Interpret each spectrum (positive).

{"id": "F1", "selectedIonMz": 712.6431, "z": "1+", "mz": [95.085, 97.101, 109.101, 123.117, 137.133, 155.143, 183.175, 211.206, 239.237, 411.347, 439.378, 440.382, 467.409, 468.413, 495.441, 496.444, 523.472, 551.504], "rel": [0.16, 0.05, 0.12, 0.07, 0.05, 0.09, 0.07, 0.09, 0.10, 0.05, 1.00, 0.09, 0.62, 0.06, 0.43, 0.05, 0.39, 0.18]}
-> Level 3: TG 40:0 | C43H82O6 | [M+NH4]+. tR 1547 s.
Peaks: 95.085: C7H11+; 97.101: C7H13+; 109.101: C8H13+; 123.117: C9H15+; 137.133: C10H17+; 155.143: C10H19O+; 183.175: C12H23O+; 211.206: C14H27O+; 239.237: C16H31O+; 411.347: C25H47O4+; 439.378: C27H51O4+; 467.409: C29H55O4+; 495.441: C31H59O4+; 523.472: C33H63O4+; 551.504: C35H67O4+

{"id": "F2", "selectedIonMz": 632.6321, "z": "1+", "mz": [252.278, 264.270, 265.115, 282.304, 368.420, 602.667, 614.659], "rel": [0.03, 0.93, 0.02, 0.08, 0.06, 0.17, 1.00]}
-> Fragments are those of a ceramide. Mass fits Cer 18:1;O2/24:0, C42H83NO3, as [M+H-H2O]+. Double-bond positions are not determined. tR 1513 s.

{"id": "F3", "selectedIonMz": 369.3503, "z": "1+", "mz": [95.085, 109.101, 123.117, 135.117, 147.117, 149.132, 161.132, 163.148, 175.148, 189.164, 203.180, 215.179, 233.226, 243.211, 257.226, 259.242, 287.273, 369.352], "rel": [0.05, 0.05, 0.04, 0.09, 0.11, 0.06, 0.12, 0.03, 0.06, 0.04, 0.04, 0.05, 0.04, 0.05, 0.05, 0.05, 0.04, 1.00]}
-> Ion formula C27H45+; adduct and structure open. tR 1522 s.
Peaks: 95.085: C7H11+; 109.101: C8H13+; 123.117: C9H15+; 135.117: C10H15+; 147.117: C11H15+; 149.132: C11H17+; 161.132: C12H17+; 163.148: C12H19+; 175.148: C13H19+; 189.164: C14H21+; 203.180: C15H23+; 215.179: C16H23+; 233.226: C17H29+; 243.211: C18H27+; 257.226: C19H29+; 259.242: C19H31+; 287.273: C21H35+ loss of C6H10; 369.352: C27H45+ precursor

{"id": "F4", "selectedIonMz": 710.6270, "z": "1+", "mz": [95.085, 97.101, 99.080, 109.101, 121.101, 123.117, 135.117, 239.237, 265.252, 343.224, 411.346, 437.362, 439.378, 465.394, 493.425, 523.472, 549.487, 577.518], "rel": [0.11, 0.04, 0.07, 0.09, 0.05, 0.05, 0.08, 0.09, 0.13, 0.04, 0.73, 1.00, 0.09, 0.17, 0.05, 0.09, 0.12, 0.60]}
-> Lipid: TG 40:1 (C43H80O6, [M+NH4]+). tR 1513 s.
Peaks: 95.085: C7H11+; 97.101: C7H13+; 99.080: C6H11O+; 109.101: C8H13+; 121.101: C9H13+; 123.117: C9H15+; 135.117: C10H15+; 239.237: C16H31O+; 265.252: C18H33O+; 411.346: C25H47O4+; 437.362: C27H49O4+; 439.378: C27H51O4+; 465.394: C29H53O4+; 493.425: C31H57O4+; 523.472: C33H63O4+; 549.487: C35H65O4+; 577.518: C37H69O4+

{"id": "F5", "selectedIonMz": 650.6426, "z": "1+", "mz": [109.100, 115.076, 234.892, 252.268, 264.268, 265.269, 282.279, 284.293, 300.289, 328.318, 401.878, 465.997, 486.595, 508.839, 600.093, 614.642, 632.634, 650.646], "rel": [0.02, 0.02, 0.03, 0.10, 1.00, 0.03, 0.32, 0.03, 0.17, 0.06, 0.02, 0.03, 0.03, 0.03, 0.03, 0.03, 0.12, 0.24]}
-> Head-group and chain ions give ceramide: Cer 18:1;O2/24:0, C42H83NO3, [M+H]+. tR 1505 s.
Peaks: 252.268: C17H34N+; 264.268: C18H34N+; 282.279: C18H36NO+; 300.289: C18H38NO2+; 632.634: C42H82NO2+ loss of H2O; 650.646: C42H84NO3+ precursor

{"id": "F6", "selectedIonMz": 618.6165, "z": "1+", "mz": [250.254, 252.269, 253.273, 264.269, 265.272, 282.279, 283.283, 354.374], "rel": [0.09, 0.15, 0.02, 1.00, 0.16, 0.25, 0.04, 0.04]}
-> ceramide; Cer 18:1;O2/23:0; C41H81NO3; [M+H-H2O]+. Double-bond positions are not determined. tR 1480 s.
Peaks: 250.254: C17H32N+; 252.269: C17H34N+; 264.269: C18H34N+; 282.279: C18H36NO+

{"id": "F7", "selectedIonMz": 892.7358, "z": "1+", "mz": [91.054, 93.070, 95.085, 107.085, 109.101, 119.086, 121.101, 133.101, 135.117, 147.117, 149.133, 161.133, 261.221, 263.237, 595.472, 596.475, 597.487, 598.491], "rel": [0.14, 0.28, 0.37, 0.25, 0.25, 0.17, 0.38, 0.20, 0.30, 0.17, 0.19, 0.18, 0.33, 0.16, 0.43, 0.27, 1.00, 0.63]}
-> Level 3: TG 54:8 | C57H94O6 | [M+NH4]+. Only the total of carbons and double bonds is known. tR 1549 s.
Peaks: 91.054: C7H7+; 93.070: C7H9+; 95.085: C7H11+; 107.085: C8H11+; 109.101: C8H13+; 119.086: C9H11+; 121.101: C9H13+; 133.101: C10H13+; 135.117: C10H15+; 147.117: C11H15+; 149.133: C11H17+; 161.133: C12H17+; 261.221: C18H29O+; 263.237: C18H31O+; 595.472: C39H63O4+; 597.487: C39H65O4+

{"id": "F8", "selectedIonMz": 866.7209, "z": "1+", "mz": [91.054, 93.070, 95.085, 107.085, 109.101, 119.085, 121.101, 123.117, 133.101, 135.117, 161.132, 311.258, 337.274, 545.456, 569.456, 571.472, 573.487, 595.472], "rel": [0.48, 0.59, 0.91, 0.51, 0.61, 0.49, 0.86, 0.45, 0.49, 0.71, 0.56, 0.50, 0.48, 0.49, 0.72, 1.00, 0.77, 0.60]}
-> Lipid: TG 52:7 (C55H92O6, [M+NH4]+). tR 1552 s.
Peaks: 91.054: C7H7+; 93.070: C7H9+; 95.085: C7H11+; 107.085: C8H11+; 109.101: C8H13+; 119.085: C9H11+; 121.101: C9H13+; 123.117: C9H15+; 133.101: C10H13+; 135.117: C10H15+; 161.132: C12H17+; 311.258: C19H35O3+; 337.274: C21H37O3+; 545.456: C35H61O4+; 569.456: C37H61O4+; 571.472: C37H63O4+; 573.487: C37H65O4+; 595.472: C39H63O4+

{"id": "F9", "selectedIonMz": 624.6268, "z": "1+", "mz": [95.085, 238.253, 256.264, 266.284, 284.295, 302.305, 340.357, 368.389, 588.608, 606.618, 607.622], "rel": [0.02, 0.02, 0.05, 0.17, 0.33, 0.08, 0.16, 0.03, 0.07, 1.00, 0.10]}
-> [M+H]+ of Cer 40:0;O2, C40H81NO3; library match, given at the level the spectrum supports. Belongs to ceramide. tR 1475 s.
Peaks: 95.085: C7H11+; 238.253: C16H32N+; 256.264: C16H34NO+; 266.284: C18H36N+; 284.295: C18H38NO+; 302.305: C18H40NO2+; 340.357: C22H46NO+; 368.389: C24H50NO+; 588.608: C40H78NO+ loss of 2 H2O; 606.618: C40H80NO2+ loss of H2O

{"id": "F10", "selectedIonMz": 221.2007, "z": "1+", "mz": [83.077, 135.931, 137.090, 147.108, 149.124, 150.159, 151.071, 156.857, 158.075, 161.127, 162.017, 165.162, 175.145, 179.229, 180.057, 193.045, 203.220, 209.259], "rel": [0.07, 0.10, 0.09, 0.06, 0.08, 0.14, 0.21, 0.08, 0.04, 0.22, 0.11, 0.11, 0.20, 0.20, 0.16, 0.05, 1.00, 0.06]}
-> Not annotated. tR 1535 s.

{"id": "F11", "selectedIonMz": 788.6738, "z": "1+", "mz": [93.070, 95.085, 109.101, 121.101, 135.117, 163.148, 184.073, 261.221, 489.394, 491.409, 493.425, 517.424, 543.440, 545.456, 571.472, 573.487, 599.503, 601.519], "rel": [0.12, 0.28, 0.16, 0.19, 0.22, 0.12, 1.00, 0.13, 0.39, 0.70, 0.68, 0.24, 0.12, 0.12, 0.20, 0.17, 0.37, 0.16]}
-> [M+NH4]+ of TG 46:4, C49H86O6 (rule-based lipid annotation). tR 1527 s.
Peaks: 93.070: C7H9+; 95.085: C7H11+; 109.101: C8H13+; 121.101: C9H13+; 135.117: C10H15+; 163.148: C12H19+; 261.221: C18H29O+; 489.394: C31H53O4+; 491.409: C31H55O4+; 493.425: C31H57O4+; 517.424: C33H57O4+; 543.440: C35H59O4+; 545.456: C35H61O4+; 571.472: C37H63O4+; 573.487: C37H65O4+; 599.503: C39H67O4+; 601.519: C39H69O4+

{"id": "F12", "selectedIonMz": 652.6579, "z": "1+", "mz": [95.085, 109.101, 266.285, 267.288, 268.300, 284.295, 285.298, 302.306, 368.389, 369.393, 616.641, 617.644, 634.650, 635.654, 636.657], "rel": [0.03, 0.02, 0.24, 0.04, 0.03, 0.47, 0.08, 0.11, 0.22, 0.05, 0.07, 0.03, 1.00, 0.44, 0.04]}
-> Lipid Cer 42:0;O2 (C42H85NO3, [M+H]+), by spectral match. Sum composition; the individual chains are not resolved. tR 1523 s.
Peaks: 95.085: C7H11+; 109.101: C8H13+; 266.285: C18H36N+; 284.295: C18H38NO+; 302.306: C18H40NO2+; 368.389: C24H50NO+; 634.650: C42H84NO2+ loss of H2O

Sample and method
Acquired on: LTQ Velos ETD
Run type: pooled QC
Method: LC-MS/MS lipidomics positive mode
Dataset: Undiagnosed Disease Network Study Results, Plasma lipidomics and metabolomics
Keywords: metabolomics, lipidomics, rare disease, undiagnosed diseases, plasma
